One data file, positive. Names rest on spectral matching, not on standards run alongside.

{"title": 1, "selected_ion_mz": 331.1541, "precursor_charge": "1+", "mz": [137.060, 149.060, 151.076, 163.076, 189.091, 227.107, 253.123, 255.102, 285.114, 287.128], "intensity": [639, 172, 999, 261, 407, 389, 160, 351, 169, 353], "ann": ["C8H9O2+", "C9H9O2+", "C9H11O2+", "C10H11O2+", "C12H13O2+", "C15H15O2+", "C17H17O2+ (loss of C2H6O3)", "C16H15O3+ (loss of C3H8O2)", "", "C17H19O4+ (loss of C2H4O)"]}
Result: Ion formula C19H23O5+; adduct and structure open. Eluted at 2.9 min.

{"title": 2, "selected_ion_mz": 271.0966, "precursor_charge": "1+", "mz": [71.049, 99.044, 107.050, 123.081, 133.102, 153.071, 165.070, 183.081, 211.076, 271.094], "intensity": [197, 999, 116, 108, 90, 91, 267, 244, 227, 361], "ann": ["C4H7O+", "C5H7O2+", "C7H7O+", "C8H11O+", "", "C12H9+", "C13H9+", "C13H11O+ (loss of C3H4O3)", "C14H11O2+ (loss of C2H4O2)", "C16H15O4+ precursor"]}
Result: Best ion formula, uncertain: C16H15O4+. May be an in-source fragment. Eluted at 3.1 min.

{"title": 3, "selected_ion_mz": 175.1483, "precursor_charge": "1+", "mz": [69.070, 81.070, 83.086, 95.086, 105.070, 107.086, 119.086, 133.101, 147.117, 175.148], "intensity": [98, 146, 57, 108, 211, 79, 667, 633, 145, 999], "ann": ["C5H9+", "C6H9+ (loss of C7H10)", "C6H11+ (loss of C7H8)", "C7H11+ (loss of C6H8)", "C8H9+ (loss of C5H10)", "C8H11+ (loss of C5H8)", "C9H11+ (loss of C4H8)", "C10H13+ (loss of C3H6)", "C11H15+ (loss of C2H4)", "C13H19+ precursor"]}
Result: Ion formula C13H19+; adduct and structure open. Eluted at 3.6 min.

{"title": 4, "selected_ion_mz": 215.1281, "precursor_charge": "1+", "mz": [67.055, 81.070, 95.086, 105.070, 123.080, 141.091, 151.075, 197.117, 198.186, 215.127], "intensity": [68, 152, 509, 202, 999, 126, 775, 90, 111, 66], "ann": ["C5H7+", "C6H9+", "C7H11+", "C8H9+", "C8H11O+ (loss of C3H8O3)", "C8H13O2+ (loss of C3H6O2)", "C9H11O2+ (loss of C2H8O2)", "C11H17O3+ (loss of H2O)", "", "C11H19O4+ precursor"]}
Result: Likely formula C11H18O4 ([M+H]+, ion C11H19O4+). Eluted at 3.6 min.

{"title": 5, "selected_ion_mz": 227.1279, "precursor_charge": "1+", "mz": [97.101, 107.086, 109.101, 123.081, 125.096, 127.112, 151.112, 181.179, 209.154, 227.128], "intensity": [356, 342, 999, 373, 507, 290, 261, 225, 370, 762], "ann": ["C7H13+", "C8H11+", "C8H13+", "C8H11O+", "C8H13O+", "C8H15O+", "C10H15O+ (loss of C2H4O3)", "", "", "C12H19O4+ precursor"]}
Result: Ion formula C12H19O4+; adduct and structure open. May be an in-source fragment. Eluted at 3.8 min.

{"title": 6, "selected_ion_mz": 193.1588, "precursor_charge": "1+", "mz": [93.070, 99.044, 105.070, 107.086, 119.086, 133.065, 133.101, 135.117, 147.117, 161.060], "intensity": [338, 358, 856, 572, 380, 484, 999, 412, 386, 593], "ann": ["C7H9+", "", "C8H9+ (loss of C5H12O)", "C8H11+ (loss of C5H10O)", "C9H11+ (loss of C4H10O)", "", "C10H13+ (loss of C3H8O)", "C10H15+ (loss of C3H6O)", "C11H15+ (loss of C2H6O)", ""]}
Result: Ion formula C13H21O+; adduct and structure open. Eluted at 3.1 min.

{"title": 7, "selected_ion_mz": 183.1017, "precursor_charge": "1+", "mz": [95.049, 95.086, 99.044, 123.044, 123.081, 125.060, 137.096, 137.133, 147.081, 165.091], "intensity": [999, 606, 344, 832, 921, 420, 320, 319, 476, 962], "ann": ["C6H7O+ (loss of C4H8O2)", "C7H11+ (loss of C3H4O3)", "C5H7O2+ (loss of C5H8O)", "C7H7O2+ (loss of C3H8O)", "C8H11O+ (loss of C2H4O2)", "C7H9O2+ (loss of C3H6O)", "C9H13O+ (loss of CH2O2)", "", "C10H11O+ (loss of 2 H2O)", "C10H13O2+ (loss of H2O)"]}
Result: Ion formula C10H15O3+; adduct and structure open. Eluted at 3.3 min.

{"title": 8, "selected_ion_mz": 297.1487, "precursor_charge": "1+", "mz": [107.049, 131.049, 133.065, 211.075, 223.076, 223.113, 225.091, 237.091, 261.128, 279.138], "intensity": [168, 134, 421, 343, 276, 155, 152, 788, 307, 999], "ann": ["C7H7O+", "C9H7O+", "C9H9O+", "C14H11O2+ (loss of C5H10O)", "C15H11O2+ (loss of C4H10O)", "C16H15O+ (loss of C3H6O2)", "C15H13O2+ (loss of C4H8O)", "C16H13O2+ (loss of C3H8O)", "C19H17O+ (loss of 2 H2O)", "C19H19O2+ (loss of H2O)"]}
Result: Ion formula C19H21O3+; adduct and structure open. Eluted at 2.8 min.

{"title": 9, "selected_ion_mz": 281.1539, "precursor_charge": "1+", "mz": [93.070, 107.049, 121.065, 133.065, 145.065, 147.081, 161.096, 181.050, 187.112, 263.128], "intensity": [66, 999, 99, 556, 69, 384, 163, 68, 385, 89], "ann": ["C7H9+", "C7H7O+", "C8H9O+", "C9H9O+", "C10H9O+", "C10H11O+", "C11H13O+", "", "C13H15O+ (loss of C6H6O)", ""]}
Result: Ion formula C19H21O2+; adduct and structure open. Eluted at 3.3 min.

{"title": 10, "selected_ion_mz": 191.1431, "precursor_charge": "1+", "mz": [69.070, 105.070, 131.086, 133.101, 135.081, 145.101, 147.117, 163.076, 173.134, 191.143], "intensity": [545, 373, 386, 999, 307, 338, 280, 279, 359, 382], "ann": ["C5H9+", "C8H9+ (loss of C5H10O)", "C10H11+ (loss of C3H8O)", "C10H13+ (loss of C3H6O)", "C9H11O+ (loss of C4H8)", "C11H13+ (loss of C2H6O)", "C11H15+ (loss of C2H4O)", "", "C13H17+ (loss of H2O)", "C13H19O+ precursor"]}
Result: Ion formula C13H19O+; adduct and structure open. May be an in-source fragment. Eluted at 3.3 min.

{"title": 11, "selected_ion_mz": 211.1330, "precursor_charge": "1+", "mz": [85.065, 99.044, 105.070, 107.086, 113.060, 119.086, 133.101, 147.117, 153.091, 193.123], "intensity": [708, 999, 340, 446, 435, 318, 660, 402, 547, 325], "ann": ["C5H9O+", "C5H7O2+", "C8H9+", "C8H11+", "C6H9O2+ (loss of C6H10O)", "C9H11+ (loss of C3H8O3)", "C10H13+ (loss of C2H6O3)", "C11H15+ (loss of CH2O2 + H2O)", "C9H13O2+ (loss of C3H6O)", "C12H17O2+ (loss of H2O)"]}
Result: Ion formula C12H19O3+; adduct and structure open. Eluted at 3.8 min.

{"title": 12, "selected_ion_mz": 199.0602, "precursor_charge": "1+", "mz": [93.070, 95.049, 123.044, 135.080, 135.117, 139.112, 140.047, 155.070, 167.034, 181.050], "intensity": [20, 216, 157, 21, 20, 44, 999, 208, 22, 57], "ann": ["", "C6H7O+", "C7H7O2+ (loss of C2H4O3)", "", "", "", "C7H8O3+•", "C8H11O3+ (loss of CO2)", "C8H7O4+ (loss of CH4O)", "C9H9O4+ (loss of H2O)"]}
Result: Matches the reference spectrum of Syringic acid. Formula C9H10O5, ion [M+H]+, structure COc1cc(C(=O)O)cc(OC)c1O. (Benzenoids / Benzene and substituted derivatives). Eluted at 3.0 min.

{"title": 13, "selected_ion_mz": 251.1643, "precursor_charge": "1+", "mz": [85.065, 93.070, 109.065, 111.081, 123.081, 125.096, 133.101, 151.112, 169.123, 251.163], "intensity": [174, 509, 132, 378, 191, 121, 572, 330, 999, 138], "ann": ["C5H9O+", "C7H9+", "C7H9O+", "C7H11O+", "C8H11O+", "C8H13O+", "C10H13+", "C10H15O+", "C10H17O2+ (loss of C5H6O)", "C15H23O3+ precursor"]}
Result: Ion formula C15H23O3+; adduct and structure open. Eluted at 3.8 min.

{"title": 14, "selected_ion_mz": 199.0602, "precursor_charge": "1+", "mz": [93.070, 95.049, 95.086, 121.102, 123.044, 140.047, 155.070, 163.112, 181.049, 181.086], "intensity": [33, 207, 22, 21, 133, 999, 226, 20, 43, 23], "ann": ["", "C6H7O+", "", "", "C7H7O2+ (loss of C2H4O3)", "C7H8O3+•", "C8H11O3+ (loss of CO2)", "", "C9H9O4+ (loss of H2O)", ""]}
Result: Level 2: Syringic acid | C9H10O5 | [M+H]+ | COc1cc(C(=O)O)cc(OC)c1O. Compound class: Benzenoids > Benzene and substituted derivatives. Eluted at 3.3 min.

{"title": 15, "selected_ion_mz": 209.1538, "precursor_charge": "1+", "mz": [71.050, 83.049, 93.070, 99.044, 99.081, 109.101, 133.101, 149.060, 151.112, 153.091], "intensity": [422, 302, 581, 999, 794, 893, 542, 321, 345, 681], "ann": ["C4H7O+", "C5H7O+", "C7H9+", "C5H7O2+", "C6H11O+", "C8H13+", "C10H13+ (loss of C3H8O2)", "", "C10H15O+ (loss of C3H6O)", "C9H13O2+ (loss of C4H8)"]}
Result: Ion formula C13H21O2+; adduct and structure open. May be an in-source fragment. Eluted at 3.2 min.

{"title": 16, "selected_ion_mz": 167.1068, "precursor_charge": "1+", "mz": [79.055, 81.070, 93.070, 105.070, 107.086, 109.065, 121.101, 131.086, 149.096, 167.107], "intensity": [119, 89, 139, 108, 999, 247, 363, 78, 443, 228], "ann": ["C6H7+ (loss of C4H8O2)", "C6H9+ (loss of C4H6O2)", "C7H9+ (loss of C3H6O2)", "C8H9+ (loss of C2H6O2)", "C8H11+ (loss of C2H4O2)", "C7H9O+ (loss of C3H6O)", "C9H13+ (loss of CH2O2)", "C10H11+ (loss of 2 H2O)", "C10H13O+ (loss of H2O)", "C10H15O2+ precursor"]}
Result: Ion formula C10H15O2+; adduct and structure open. Eluted at 3.0 min.

{"title": 17, "selected_ion_mz": 225.1487, "precursor_charge": "1+", "mz": [99.044, 101.060, 111.081, 119.086, 137.096, 149.096, 161.096, 179.107, 207.102, 207.138], "intensity": [527, 591, 999, 403, 408, 326, 620, 689, 386, 939], "ann": ["C5H7O2+", "C5H9O2+", "C7H11O+", "C9H11+", "C9H13O+ (loss of C4H8O2)", "C10H13O+ (loss of C3H8O2)", "C11H13O+ (loss of C2H8O2)", "C11H15O2+ (loss of C2H6O)", "", "C13H19O2+ (loss of H2O)"]}
Result: Ion formula C13H21O3+; adduct and structure open. Eluted at 2.7 min.

{"title": 18, "selected_ion_mz": 241.1436, "precursor_charge": "1+", "mz": [99.044, 109.065, 111.081, 123.081, 135.081, 137.097, 163.112, 165.092, 205.123, 223.133], "intensity": [999, 206, 197, 351, 219, 198, 242, 191, 289, 433], "ann": ["C5H7O2+", "C7H9O+", "C7H11O+", "C8H11O+", "C9H11O+", "C9H13O+", "C11H15O+ (loss of C2H6O3)", "C10H13O2+ (loss of C3H8O2)", "C13H17O2+ (loss of 2 H2O)", "C13H19O3+ (loss of H2O)"]}
Result: Ion formula C13H21O4+; adduct and structure open. Eluted at 2.4 min.

{"title": 19, "selected_ion_mz": 193.1588, "precursor_charge": "1+", "mz": [81.070, 93.070, 105.070, 107.086, 119.086, 133.065, 133.101, 135.117, 161.060, 175.148], "intensity": [96, 759, 395, 567, 235, 382, 209, 999, 642, 164], "ann": ["C6H9+", "C7H9+", "C8H9+ (loss of C5H12O)", "C8H11+ (loss of C5H10O)", "C9H11+ (loss of C4H10O)", "", "C10H13+ (loss of C3H8O)", "C10H15+ (loss of C3H6O)", "", "C13H19+ (loss of H2O)"]}
Result: Ion formula C13H21O+; adduct and structure open. Eluted at 3.9 min.

{"title": 20, "selected_ion_mz": 209.1174, "precursor_charge": "1+", "mz": [83.049, 93.070, 109.065, 111.044, 119.086, 121.065, 145.101, 149.060, 163.112, 191.107], "intensity": [243, 260, 656, 222, 219, 322, 795, 411, 699, 999], "ann": ["C5H7O+", "C7H9+", "C7H9O+", "C6H7O2+ (loss of C6H10O)", "C9H11+ (loss of C3H6O3)", "C8H9O+ (loss of C4H8O2)", "C11H13+ (loss of CH2O2 + H2O)", "C9H9O2+ (loss of C3H8O)", "C11H15O+ (loss of CH2O2)", "C12H15O2+ (loss of H2O)"]}
Result: Ion formula C12H17O3+; adduct and structure open. May be an in-source fragment. Eluted at 3.2 min.

{"title": 21, "selected_ion_mz": 265.1436, "precursor_charge": "1+", "mz": [105.070, 111.044, 119.086, 147.081, 159.081, 159.117, 175.076, 187.112, 193.086, 265.144], "intensity": [183, 451, 165, 254, 204, 209, 389, 169, 567, 999], "ann": ["C8H9+", "C6H7O2+", "C9H11+", "C10H11O+", "C11H11O+", "C12H15+", "C11H11O2+ (loss of C4H10O2)", "C13H15O+ (loss of C2H6O3)", "C11H13O3+ (loss of C4H8O)", "C15H21O4+ precursor"]}
Result: Ion formula C15H21O4+; adduct and structure open. Eluted at 2.4 min.

{"title": 22, "selected_ion_mz": 249.1123, "precursor_charge": "1+", "mz": [73.065, 99.044, 99.081, 131.086, 159.081, 161.096, 187.075, 189.092, 189.128, 249.112], "intensity": [509, 130, 148, 195, 136, 133, 153, 135, 144, 999], "ann": ["C4H9O+", "C5H7O2+", "C6H11O+", "C10H11+", "C11H11O+ (loss of C3H6O3)", "C11H13O+ (loss of C3H4O3)", "C12H11O2+ (loss of C2H6O2)", "C12H13O2+ (loss of C2H4O2)", "", "C14H17O4+ precursor"]}
Result: Ion formula C14H17O4+; adduct and structure open. Eluted at 2.8 min.

{"title": 23, "selected_ion_mz": 167.1067, "precursor_charge": "1+", "mz": [79.054, 81.070, 85.065, 93.070, 107.086, 109.065, 121.101, 125.096, 149.096, 167.107], "intensity": [231, 307, 310, 264, 648, 999, 567, 237, 351, 343], "ann": ["C6H7+ (loss of C4H8O2)", "C6H9+ (loss of C4H6O2)", "C5H9O+ (loss of C5H6O)", "C7H9+ (loss of C3H6O2)", "C8H11+ (loss of C2H4O2)", "C7H9O+ (loss of C3H6O)", "C9H13+ (loss of CH2O2)", "C8H13O+ (loss of C2H2O)", "C10H13O+ (loss of H2O)", "C10H15O2+ precursor"]}
Result: Ion formula C10H15O2+; adduct and structure open. Eluted at 2.5 min.

{"title": 24, "selected_ion_mz": 153.0911, "precursor_charge": "1+", "mz": [79.055, 93.070, 95.049, 107.086, 109.065, 111.044, 111.081, 125.096, 135.081, 153.091], "intensity": [568, 811, 392, 547, 155, 238, 999, 450, 518, 706], "ann": ["C6H7+ (loss of C3H6O2)", "C7H9+ (loss of C2H4O2)", "C6H7O+ (loss of C3H6O)", "C8H11+ (loss of CH2O2)", "C7H9O+ (loss of C2H4O)", "C6H7O2+ (loss of C3H6)", "C7H11O+ (loss of C2H2O)", "C8H13O+ (loss of CO)", "C9H11O+ (loss of H2O)", "C9H13O2+ precursor"]}
Result: Ion formula C9H13O2+; adduct and structure open. Eluted at 3.2 min.

{"title": 25, "selected_ion_mz": 271.0966, "precursor_charge": "1+", "mz": [81.070, 119.049, 133.101, 155.085, 165.070, 183.081, 193.065, 211.076, 221.060, 271.096], "intensity": [141, 131, 140, 132, 525, 559, 230, 670, 183, 999], "ann": ["C6H9+", "C8H7O+", "", "C12H11+", "C13H9+", "C13H11O+ (loss of C3H4O3)", "C14H9O+ (loss of C2H6O3)", "C14H11O2+ (loss of C2H4O2)", "C15H9O2+ (loss of CH6O2)", "C16H15O4+ precursor"]}
Result: Ion formula C16H15O4+; adduct and structure open. Likely class: Stilbenes. Eluted at 3.4 min.

{"title": 26, "selected_ion_mz": 271.0965, "precursor_charge": "1+", "mz": [91.054, 153.070, 155.086, 165.070, 165.088, 183.080, 193.064, 211.076, 221.060, 271.097], "intensity": [164, 161, 160, 395, 199, 447, 174, 516, 252, 999], "ann": ["C7H7+", "C12H9+", "C12H11+", "C13H9+", "", "C13H11O+ (loss of C3H4O3)", "C14H9O+ (loss of C2H6O3)", "C14H11O2+ (loss of C2H4O2)", "C15H9O2+ (loss of CH6O2)", "C16H15O4+ precursor"]}
Result: Likely formula C16H14O4 ([M+H]+, ion C16H15O4+). Likely class: Stilbenes. Eluted at 2.8 min.
Candidates for C16H14O4 [M+H]+, with the chance of each: COc1cc(C=Cc2ccc(O)c(C=O)c2)ccc1O (12%); COc1cc(C=Cc2ccc(O)cc2)cc(C=O)c1O (in silico) (5%); something else (83%)

{"title": 27, "selected_ion_mz": 417.1548, "precursor_charge": "1+", "mz": [107.050, 109.065, 131.050, 163.076, 167.071, 173.060, 181.050, 191.071, 233.081, 417.155], "intensity": [76, 65, 70, 109, 999, 181, 691, 383, 83, 134], "ann": ["C7H7O+", "C7H9O+", "C9H7O+", "C10H11O2+", "C9H11O3+", "C11H9O2+", "C9H9O4+", "C11H11O3+", "C13H13O4+", "C22H25O8+ precursor"]}
Result: Ion formula C22H25O8+; adduct and structure open. Likely class: Furanoid lignans. Eluted at 3.9 min.

{"title": 28, "selected_ion_mz": 265.1070, "precursor_charge": "1+", "mz": [99.044, 117.070, 145.065, 173.060, 190.063, 191.071, 203.071, 205.086, 217.086, 247.133], "intensity": [147, 152, 602, 999, 209, 104, 208, 877, 526, 103], "ann": ["C5H7O2+", "C9H9+", "C10H9O+", "C11H9O2+ (loss of C3H8O3)", "C11H10O3+•", "C11H11O3+ (loss of C3H6O2)", "C12H11O3+ (loss of C2H6O2)", "C12H13O3+ (loss of C2H4O2)", "C13H13O3+ (loss of CH4O2)", ""]}
Result: Ion formula C14H17O5+; adduct and structure open. Eluted at 2.6 min.

{"title": 29, "selected_ion_mz": 170.1177, "precursor_charge": "1+", "mz": [56.050, 81.070, 85.065, 93.070, 107.086, 109.065, 127.075, 135.081, 152.107, 170.118], "intensity": [467, 213, 332, 564, 172, 239, 308, 274, 999, 989], "ann": ["C3H6N+", "C6H9+ (loss of C3H7NO2)", "C5H9O+ (loss of C4H7NO)", "C7H9+ (loss of C2H7NO2)", "C8H11+ (loss of CH5NO2)", "C7H9O+ (loss of C2H7NO)", "C7H11O2+ (loss of C2H5N)", "C9H11O+ (loss of H2O + NH3)", "C9H14NO+ (loss of H2O)", "C9H16NO2+ precursor"]}
Result: Ion formula C9H16NO2+; adduct and structure open. Eluted at 2.2 min.

{"title": 30, "selected_ion_mz": 171.1017, "precursor_charge": "1+", "mz": [69.070, 79.054, 83.086, 93.070, 97.065, 100.112, 107.086, 111.081, 125.096, 143.070], "intensity": [999, 674, 322, 361, 726, 521, 406, 264, 445, 480], "ann": ["C5H9+", "C6H7+ (loss of C3H8O3)", "C6H11+ (loss of C3H4O3)", "C7H9+ (loss of C2H6O3)", "C6H9O+ (loss of C3H6O2)", "", "C8H11+ (loss of CH2O2 + H2O)", "C7H11O+ (loss of C2H4O2)", "C8H13O+ (loss of CH2O2)", "C7H11O3+ (loss of C2H4)"]}
Result: Ion formula C9H15O3+; adduct and structure open. Eluted at 3.2 min.

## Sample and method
Sample origin: Homo sapiens
Acquired on: Q Exactive
Sample: material: skin swab
Project: Pharm vs Control Skin study
